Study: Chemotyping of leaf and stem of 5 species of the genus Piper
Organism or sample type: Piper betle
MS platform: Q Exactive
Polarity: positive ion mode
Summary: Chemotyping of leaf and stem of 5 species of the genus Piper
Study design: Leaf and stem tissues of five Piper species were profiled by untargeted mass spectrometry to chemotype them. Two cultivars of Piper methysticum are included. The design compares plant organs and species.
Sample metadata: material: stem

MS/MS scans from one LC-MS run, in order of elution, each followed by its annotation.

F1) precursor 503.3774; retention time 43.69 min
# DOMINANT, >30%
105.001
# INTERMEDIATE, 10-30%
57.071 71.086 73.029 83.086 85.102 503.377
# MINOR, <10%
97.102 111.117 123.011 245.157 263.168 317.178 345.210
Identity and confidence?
Tentative composition C28H55O5S+. Estimated probability 0.82.
Fragment ions: 503.377: C28H55O5S+ (precursor); 345.210: C18H33O4S+ (C10H22O lost); 317.178: C16H29O4S+ (C12H26O lost); 245.157: C13H25O2S+; 123.011: C3H7O3S+; 111.117: C8H15+; 105.001: C3H5O2S+; 97.102: C7H13+; 85.102: C6H13+; 83.086: C6H11+; 73.029: C3H5O2+; 71.086: C5H11+; 57.071: C4H9+

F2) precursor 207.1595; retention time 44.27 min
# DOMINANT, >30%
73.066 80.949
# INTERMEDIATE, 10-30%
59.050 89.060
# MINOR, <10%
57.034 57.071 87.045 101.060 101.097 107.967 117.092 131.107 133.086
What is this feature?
Ion C10H23O4+, likely [M+H]+ of C10H22O4; structure open. Estimated probability 0.96.
Fragment ions: 131.107: C7H15O2+ (C3H8O2 lost); 89.060: C4H9O2+ (C6H14O2 lost); 87.045: C4H7O2+ (C6H16O2 lost); 73.066: C4H9O+ (C6H14O3 lost); 59.050: C3H7O+ (C7H16O3 lost)
Candidates for C10H22O4 [M+H]+, with the chance of each: COCC(C)OCC(C)OCC(C)O, p=0.23; 3-[3-(3-methoxypropoxy)propoxy]propan-1-ol, COCCCOCCCOCCCO, p=0.05; 1-[1-(2-methoxypropoxy)propan-2-yloxy]propan-2-ol, COC(C)COCC(C)OCC(C)O, p=0.03; none of these, p=0.69

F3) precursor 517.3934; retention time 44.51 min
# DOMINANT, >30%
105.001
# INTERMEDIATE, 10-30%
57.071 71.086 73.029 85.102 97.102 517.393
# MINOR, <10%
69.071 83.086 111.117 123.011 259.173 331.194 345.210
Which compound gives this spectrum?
Level 3: related to the [M+H]+ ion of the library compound, CCCCCCCCCCCCOC(=O)CCSCCC(=O)OCCCCCCC(O)CCCCC, with -CH2 (-14.0157 Da). Likely C29H56O5S, observed as [M+H]+. The scaffold is a hypothesis.
Fragment ions: 517.393: C29H57O5S+ (precursor); 345.210: C18H33O4S+ (C11H24O lost); 331.194: C17H31O4S+ (C12H26O lost); 259.173: C14H27O2S+; 123.011: C3H7O3S+; 111.117: C8H15+; 105.001: C3H5O2S+; 97.102: C7H13+; 85.102: C6H13+; 83.086: C6H11+; 73.029: C3H5O2+; 71.086: C5H11+; 69.071: C5H9+; 57.071: C4H9+
